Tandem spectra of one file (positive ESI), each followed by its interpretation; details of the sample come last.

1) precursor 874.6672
mz:86.0969 ab:18 (C5H12N+)
mz:124.9999 ab:10 (C2H6O4P+)
mz:184.0732 ab:100 (C5H15NO4P+)
mz:874.6674 ab:10 (precursor)
Annotation?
Level 3: PC O-44:7 | C52H92NO7P | [M+H]+. Sum composition; the individual chains are not resolved. Observed at 13.4 min.

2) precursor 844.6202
mz:86.0970 ab:19 (C5H12N+)
mz:124.9999 ab:10 (C2H6O4P+)
mz:184.0732 ab:100 (C5H15NO4P+)
mz:844.6179 ab:7 (precursor)
Annotation?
Lipid: PC O-42:8 (C50H86NO7P, [M+H]+). Observed at 11.2 min.

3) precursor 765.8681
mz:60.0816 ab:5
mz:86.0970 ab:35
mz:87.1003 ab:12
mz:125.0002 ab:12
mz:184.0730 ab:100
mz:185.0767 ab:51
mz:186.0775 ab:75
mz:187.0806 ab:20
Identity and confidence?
No annotation. Observed at 12.6 min.

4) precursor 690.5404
mz:86.0969 ab:15 (C5H12N+)
mz:124.9996 ab:8 (C2H6O4P+)
mz:184.0732 ab:100 (C5H15NO4P+)
mz:690.5417 ab:14 (precursor)
What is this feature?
Ion formula C38H77NO7P+; adduct and structure open. Class: Glycerophospholipids. Confidence 0.99. Observed at 11.2 min.

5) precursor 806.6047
mz:86.0969 ab:22 (C5H12N+)
mz:124.9998 ab:9 (C2H6O4P+)
mz:146.9816 ab:7
mz:184.0731 ab:100 (C5H15NO4P+)
Identity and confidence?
Ion C47H85NO7P+, likely [M+H]+ of C47H84NO7P; structure open. Class: Glycerophospholipids. Confidence 0.98. Observed at 11.9 min.

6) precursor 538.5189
mz:82.0655 ab:7 (C5H8N+)
mz:252.2688 ab:8 (C17H34N+)
mz:264.2682 ab:100 (C18H34N+)
mz:282.2783 ab:13
mz:520.5076 ab:27
Which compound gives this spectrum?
Head-group and chain ions give ceramide: Cer 18:1;O2/16:0, C34H67NO3, [M+H]+. Observed at 12.2 min.

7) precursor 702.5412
mz:67.0549 ab:8 (C5H7+)
mz:69.0705 ab:13 (C5H9+)
mz:81.0703 ab:11 (C6H9+)
mz:83.0860 ab:12 (C6H11+)
mz:95.0859 ab:13 (C7H11+)
mz:266.2842 ab:10 (C18H36N+)
mz:313.2731 ab:22
mz:339.2889 ab:100 (C21H39O3+)
mz:364.2606 ab:39 (C18H39NO4P+)
mz:561.5222 ab:9
What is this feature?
[M+H]+ of PE O-34:2, C39H76NO7P. Confidence 0.95. Observed at 13.5 min.

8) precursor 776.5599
mz:67.0549 ab:15 (C5H7+)
mz:79.0548 ab:14 (C6H7+)
mz:86.0968 ab:20 (C5H12N+)
mz:91.0545 ab:14 (C7H7+)
mz:93.0704 ab:12 (C7H9+)
mz:95.0859 ab:10 (C7H11+)
mz:184.0732 ab:100 (C5H15NO4P+)
mz:185.0767 ab:19
mz:385.2732 ab:63
mz:392.2924 ab:32 (C20H43NO4P+)
Annotation?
Ion formula C45H79NO7P+; adduct and structure open. Class: Glycerophospholipids. Confidence 1.00. Observed at 13.1 min.

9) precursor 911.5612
mz:81.0704 ab:10 (C6H9+)
mz:93.0705 ab:5 (C7H9+)
mz:207.0573 ab:8
mz:207.0811 ab:10 (C15H11O+)
mz:265.0086 ab:4 (C6H11NaO8P+)
mz:283.0185 ab:100 (C6H13NaO9P+)
mz:629.5530 ab:4 (C41H73O4+)
mz:651.5319 ab:16
mz:911.5626 ab:59 (precursor)
Annotation?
[M+Na]+ of PI 38:3, C47H85O13P. Confidence 0.91. Observed at 12.1 min.

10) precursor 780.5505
mz:67.0549 ab:12
mz:71.0736 ab:10
mz:81.0704 ab:16 (C6H9+)
mz:86.0969 ab:59 (C5H12N+)
mz:95.0859 ab:15 (C7H11+)
mz:146.9816 ab:100 (C2H5NaO4P+)
mz:184.0731 ab:55
mz:597.4841 ab:18
mz:721.4766 ab:18
mz:780.5488 ab:76 (precursor)
Identity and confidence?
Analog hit: PC 34:1 | [M+Na]+ | delta -2.0157 | -H2. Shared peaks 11, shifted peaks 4. Likely C42H80NO8P, observed as [M+Na]+. The link is tentative. Observed at 11.1 min.

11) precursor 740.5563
mz:67.0549 ab:17 (C5H7+)
mz:69.0341 ab:20 (C4H5O+)
mz:69.0705 ab:15 (C5H9+)
mz:81.0703 ab:19 (C6H9+)
mz:86.0969 ab:65 (C5H12N+)
mz:95.0859 ab:25 (C7H11+)
mz:146.9816 ab:100 (C2H5NaO4P+)
mz:279.2672 ab:30 (C17H36NaO+)
mz:681.4832 ab:27 (C37H71NaO7P+)
mz:740.5549 ab:88 (precursor)
Identity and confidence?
Ion C40H80NNaO7P+, likely [M+Na]+ of C40H80NO7P; structure open. Class: Glycerophospholipids. Confidence 0.93. Observed at 13.3 min.

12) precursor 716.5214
mz:57.0707 ab:4 (C4H9+)
mz:67.0549 ab:8 (C5H7+)
mz:81.0705 ab:10 (C6H9+)
mz:86.0969 ab:17 (C5H12N+)
mz:95.0860 ab:10 (C7H11+)
mz:109.1014 ab:4 (C8H13+)
mz:125.0000 ab:9 (C2H6O4P+)
mz:184.0732 ab:100 (C5H15NO4P+)
mz:575.5029 ab:40 (C37H67O4+)
What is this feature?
Ion formula C39H75NO8P+; adduct and structure open. Class: Glycerophospholipids. Confidence 0.99. Observed at 11.4 min.

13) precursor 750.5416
mz:67.0549 ab:27 (C5H7+)
mz:79.0548 ab:22 (C6H7+)
mz:81.0704 ab:28 (C6H9+)
mz:91.0546 ab:27 (C7H7+)
mz:93.0703 ab:23 (C7H9+)
mz:95.0859 ab:26 (C7H11+)
mz:119.0856 ab:20 (C9H11+)
mz:361.2731 ab:100 (C23H37O3+)
mz:387.2890 ab:19 (C25H39O3+)
mz:390.2764 ab:55 (C20H41NO4P+)
What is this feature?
C43H76NO7P, [M+H]+: PE O-38:6 or an isomer (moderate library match). Only the total of carbons and double bonds is known. (ether phosphatidylethanolamine). Observed at 11.8 min.

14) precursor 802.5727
mz:67.0550 ab:19 (C5H7+)
mz:79.0547 ab:16 (C6H7+)
mz:81.0703 ab:19 (C6H9+)
mz:86.0971 ab:11 (C5H12N+)
mz:91.0548 ab:24 (C7H7+)
mz:93.0703 ab:19 (C7H9+)
mz:95.0859 ab:15 (C7H11+)
mz:184.0730 ab:39 (C5H15NO4P+)
mz:385.2732 ab:100
mz:418.3080 ab:52 (C22H45NO4P+)
Identity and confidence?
Ion formula C47H81NO7P+; adduct and structure open. Class: Glycerophospholipids. Confidence 0.96. Observed at 13.1 min.

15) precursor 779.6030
mz:67.0549 ab:5 (C5H7+)
mz:71.0736 ab:7
mz:81.0706 ab:6 (C6H9+)
mz:86.0969 ab:84 (C5H12N+)
mz:146.9815 ab:69
mz:556.5475 ab:6 (C38H70NO+)
mz:596.5374 ab:100 (C38H71NNaO2+)
mz:720.5310 ab:37 (C40H76NNaO6P+)
mz:779.6047 ab:91 (precursor)
Which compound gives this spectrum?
Ion C43H85N2NaO6P+, likely [M+Na]+ of C43H85N2O6P; structure open. Class: Sphingolipids. Confidence 0.97. Observed at 12.6 min.

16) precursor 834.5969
mz:71.0736 ab:9
mz:81.0704 ab:9 (C6H9+)
mz:86.0969 ab:55 (C5H12N+)
mz:93.0703 ab:9 (C7H9+)
mz:95.0859 ab:11 (C7H11+)
mz:146.9816 ab:100 (C2H5NaO4P+)
mz:184.0731 ab:9
mz:651.5331 ab:24
mz:775.5245 ab:17 (C43H77NaO8P+)
mz:834.5974 ab:76 (precursor)
Identity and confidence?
Ion formula C46H86NNaO8P+; adduct and structure open. Class: Glycerophospholipids. Confidence 0.90. Observed at 13.3 min.

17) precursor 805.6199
mz:57.0705 ab:4
mz:71.0734 ab:6
mz:86.0969 ab:73 (C5H12N+)
mz:146.9817 ab:59 (C2H5NaO4P+)
mz:184.0727 ab:6
mz:582.5627 ab:4
mz:622.5530 ab:93
mz:746.5463 ab:32 (C42H78NNaO6P+)
mz:805.6168 ab:100 (precursor)
What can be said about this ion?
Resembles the [M+Na]+ spectrum of SM 36:2;O2 (m/z 751.5724); the precursor differs by +C4H6. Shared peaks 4, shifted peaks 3. Formula C45H87N2O6P, [M+Na]+. The formula is firmer than the structure. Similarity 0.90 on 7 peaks. Observed at 12.6 min.

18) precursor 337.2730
mz:55.0548 ab:5 (C4H7+)
mz:57.0342 ab:4 (C3H5O+)
mz:67.0550 ab:22 (C5H7+)
mz:69.0706 ab:16 (C5H9+)
mz:81.0703 ab:26 (C6H9+)
mz:83.0860 ab:7 (C6H11+)
mz:95.0857 ab:22 (C7H11+)
mz:109.1017 ab:12 (C8H13+)
mz:123.1175 ab:5 (C9H15+)
mz:337.2729 ab:100 (precursor)
Best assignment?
Ion formula C21H37O3+; adduct and structure open. May be an in-source fragment. Confidence 1.00. Observed at 12.1 min.

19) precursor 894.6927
mz:86.0970 ab:21 (C5H12N+)
mz:125.0003 ab:11 (C2H6O4P+)
mz:146.9816 ab:5
mz:184.0732 ab:100 (C5H15NO4P+)
mz:876.6721 ab:10
What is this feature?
Ion C52H97NO8P+, likely [M+H]+ of C52H96NO8P; structure open. Class: Glycerophospholipids. Confidence 0.98. Observed at 12.7 min.

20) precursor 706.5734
mz:86.0969 ab:14 (C5H12N+)
mz:125.0001 ab:6 (C2H6O4P+)
mz:184.0732 ab:100 (C5H15NO4P+)
mz:706.5745 ab:13 (precursor)
What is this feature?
Lipid: PC O-31:0 (C39H80NO7P, [M+H]+). Observed at 12.7 min.

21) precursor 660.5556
mz:67.0549 ab:22 (C5H7+)
mz:81.0703 ab:28 (C6H9+)
mz:91.0548 ab:17 (C7H7+)
mz:95.0860 ab:29 (C7H11+)
mz:121.1012 ab:18 (C9H13+)
mz:203.1782 ab:14
mz:269.2262 ab:20 (C20H29+)
mz:287.2352 ab:22
mz:339.2892 ab:100 (C21H39O3+)
mz:625.5150 ab:22
Which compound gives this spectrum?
Ion C41H74NO5+, likely [M+NH4]+ of C41H70O5; structure open. Class: Glycerolipids. Confidence 0.98. Observed at 13.1 min.

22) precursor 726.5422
mz:67.0549 ab:22 (C5H7+)
mz:69.0705 ab:11 (C5H9+)
mz:81.0704 ab:24 (C6H9+)
mz:83.0861 ab:8 (C6H11+)
mz:93.0704 ab:8 (C7H9+)
mz:95.0859 ab:26 (C7H11+)
mz:109.1014 ab:10 (C8H13+)
mz:337.2733 ab:100 (C21H37O3+)
mz:390.2762 ab:42 (C20H41NO4P+)
mz:585.5240 ab:19 (C39H69O3+)
What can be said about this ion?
[M+H]+ of PE O-36:4, C41H76NO7P. Confidence 0.95. Observed at 12.3 min.

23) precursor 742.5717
mz:57.0342 ab:14 (C3H5O+)
mz:57.0706 ab:52 (C4H9+)
mz:71.0737 ab:8
mz:71.0861 ab:51 (C5H11+)
mz:85.1017 ab:35 (C6H13+)
mz:86.0969 ab:65 (C5H12N+)
mz:146.9816 ab:63 (C2H5NaO4P+)
mz:537.5236 ab:17 (C35H69O3+)
mz:683.4977 ab:31 (C37H73NaO7P+)
mz:742.5701 ab:100 (precursor)
What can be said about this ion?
Tentative composition C40H82NNaO7P+. Confidence 0.53. Observed at 13.4 min.

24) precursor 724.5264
mz:67.0549 ab:17 (C5H7+)
mz:79.0548 ab:18 (C6H7+)
mz:81.0704 ab:19 (C6H9+)
mz:91.0547 ab:21 (C7H7+)
mz:93.0703 ab:18 (C7H9+)
mz:95.0859 ab:17 (C7H11+)
mz:119.0855 ab:14 (C9H11+)
mz:266.2837 ab:17
mz:361.2732 ab:100 (C23H37O3+)
mz:364.2604 ab:55 (C22H36O4+•)
Annotation?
Ion formula C41H75NO7P+; adduct and structure open. Class: Glycerophospholipids. Confidence 1.00. Observed at 11.9 min.

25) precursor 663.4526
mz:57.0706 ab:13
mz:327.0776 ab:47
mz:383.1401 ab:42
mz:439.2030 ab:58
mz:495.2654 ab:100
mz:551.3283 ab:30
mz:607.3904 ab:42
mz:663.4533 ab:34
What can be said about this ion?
No annotation. Observed at 11.4 min.

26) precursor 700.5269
mz:67.0549 ab:15 (C5H7+)
mz:69.0704 ab:12 (C5H9+)
mz:81.0704 ab:20 (C6H9+)
mz:83.0861 ab:9 (C6H11+)
mz:95.0858 ab:19 (C7H11+)
mz:109.1015 ab:11 (C8H13+)
mz:266.2829 ab:12
mz:337.2732 ab:100 (C21H37O3+)
mz:364.2608 ab:51 (C18H39NO4P+)
mz:559.5081 ab:7 (C37H67O3+)
Identity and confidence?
Ion C39H75NO7P+, likely [M+H]+ of C39H74NO7P; structure open. Class: Glycerophospholipids. Confidence 0.98. Observed at 12.2 min.

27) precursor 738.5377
mz:67.0549 ab:12 (C5H7+)
mz:79.0549 ab:12 (C6H7+)
mz:81.0702 ab:30 (C6H9+)
mz:91.0545 ab:13 (C7H7+)
mz:95.0859 ab:29 (C7H11+)
mz:119.0854 ab:13 (C9H11+)
mz:280.2979 ab:24
mz:361.2737 ab:100 (C23H37O3+)
mz:369.3517 ab:27 (C27H45+)
mz:378.2745 ab:53
Identity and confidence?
Ion formula C42H77NO7P+; adduct and structure open. Class: Glycerophospholipids. Confidence 1.00. Observed at 12.9 min.

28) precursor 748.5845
mz:86.0969 ab:17 (C5H12N+)
mz:124.9997 ab:6 (C2H6O4P+)
mz:184.0732 ab:100 (C5H15NO4P+)
mz:185.0769 ab:9
mz:186.0775 ab:6
mz:369.3520 ab:9 (C27H45+)
mz:748.5884 ab:11 (precursor)
Which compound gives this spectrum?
Level 3: PC 33:0 | C41H82NO8P | [M+H]+. Only the total of carbons and double bonds is known. Observed at 13.2 min.

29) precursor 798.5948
mz:86.0969 ab:20 (C5H12N+)
mz:124.9999 ab:9 (C2H6O4P+)
mz:184.0732 ab:100 (C5H15NO4P+)
mz:185.0766 ab:12
mz:186.0777 ab:4
Identity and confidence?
Tentative composition C45H85NO8P+. Observed at 12.4 min.

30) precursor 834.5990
mz:86.0969 ab:19 (C5H12N+)
mz:125.0000 ab:8 (C2H6O4P+)
mz:184.0732 ab:100 (C5H15NO4P+)
mz:834.5960 ab:12 (precursor)
What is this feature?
[M+H]+ of PC 40:6, C48H84NO8P. Confidence 0.97. Observed at 12.9 min.

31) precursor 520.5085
mz:82.0657 ab:9 (C5H8N+)
mz:252.2682 ab:9 (C17H34N+)
mz:264.2682 ab:100 (C18H34N+)
mz:282.2789 ab:10 (C18H36NO+)
mz:502.4981 ab:5 (C34H64NO+)
mz:520.5089 ab:26 (precursor)
Identity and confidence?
Ion formula C34H66NO2+; adduct and structure open. Class: Sphingolipids. Confidence 1.00. Observed at 12.2 min.

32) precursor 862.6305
mz:86.0969 ab:19 (C5H12N+)
mz:124.9997 ab:10 (C2H6O4P+)
mz:184.0731 ab:100 (C5H15NO4P+)
mz:862.6318 ab:12 (precursor)
What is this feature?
Ion C50H89NO8P+, likely [M+H]+ of C50H88NO8P; structure open. Class: Glycerophospholipids. Confidence 0.93. Observed at 12.0 min.

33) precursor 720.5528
mz:86.0969 ab:17 (C5H12N+)
mz:125.0000 ab:9 (C2H6O4P+)
mz:184.0732 ab:100 (C5H15NO4P+)
mz:185.0768 ab:12
mz:186.0776 ab:9
mz:720.5582 ab:7 (precursor)
What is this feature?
Fragments are those of a phosphatidylcholine. Mass fits PC 31:0, C39H78NO8P, as [M+H]+. Sum composition; the individual chains are not resolved. Observed at 11.5 min.

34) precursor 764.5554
mz:67.0550 ab:21 (C5H7+)
mz:69.0341 ab:14 (C4H5O+)
mz:79.0549 ab:11 (C6H7+)
mz:81.0704 ab:22 (C6H9+)
mz:86.0969 ab:59 (C5H12N+)
mz:95.0859 ab:21 (C7H11+)
mz:146.9817 ab:100 (C2H5NaO4P+)
mz:279.2680 ab:24 (C19H35O+)
mz:705.4827 ab:25 (C39H71NaO7P+)
mz:764.5556 ab:85 (precursor)
What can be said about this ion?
Ion formula C42H80NNaO7P+; adduct and structure open. Class: Glycerophospholipids. Confidence 0.93. Observed at 11.6 min.

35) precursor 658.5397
mz:67.0549 ab:20 (C5H7+)
mz:81.0704 ab:33 (C6H9+)
mz:91.0544 ab:13 (C7H7+)
mz:93.0704 ab:14 (C7H9+)
mz:95.0860 ab:23 (C7H11+)
mz:109.1011 ab:13 (C8H13+)
mz:269.2265 ab:17 (C20H29+)
mz:287.2355 ab:18
mz:337.2732 ab:100 (C21H37O3+)
mz:361.2736 ab:17 (C23H37O3+)
Identity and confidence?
Ion C41H72NO5+, likely [M+NH4]+ of C41H68O5; structure open. Class: Glycerolipids. Confidence 0.99. Observed at 11.7 min.

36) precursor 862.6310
mz:86.0969 ab:21 (C5H12N+)
mz:124.9999 ab:10 (C2H6O4P+)
mz:184.0731 ab:100 (C5H15NO4P+)
mz:862.6293 ab:10 (precursor)
Which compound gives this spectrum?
phosphatidylcholine; PC 42:6; C50H88NO8P; [M+H]+. Sum composition; the individual chains are not resolved. Observed at 13.1 min.

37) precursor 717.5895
mz:86.0969 ab:13 (C5H12N+)
mz:124.9999 ab:8 (C2H6O4P+)
mz:184.0731 ab:100 (C5H15NO4P+)
mz:185.0767 ab:10
Best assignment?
Level 3: SM 35:1;O2 | C40H81N2O6P | [M+H]+. Sum composition; the individual chains are not resolved. Observed at 11.6 min.

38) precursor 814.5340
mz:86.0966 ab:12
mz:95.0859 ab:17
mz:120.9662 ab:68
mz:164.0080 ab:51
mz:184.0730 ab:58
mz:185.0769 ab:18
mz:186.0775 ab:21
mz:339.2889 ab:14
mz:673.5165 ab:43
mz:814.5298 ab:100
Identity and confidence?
No annotation. Observed at 12.3 min.

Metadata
Source: Homo sapiens
Acquired on: Q-Exactive HF
Time: after training
Treatment: after mindfulness training
Study: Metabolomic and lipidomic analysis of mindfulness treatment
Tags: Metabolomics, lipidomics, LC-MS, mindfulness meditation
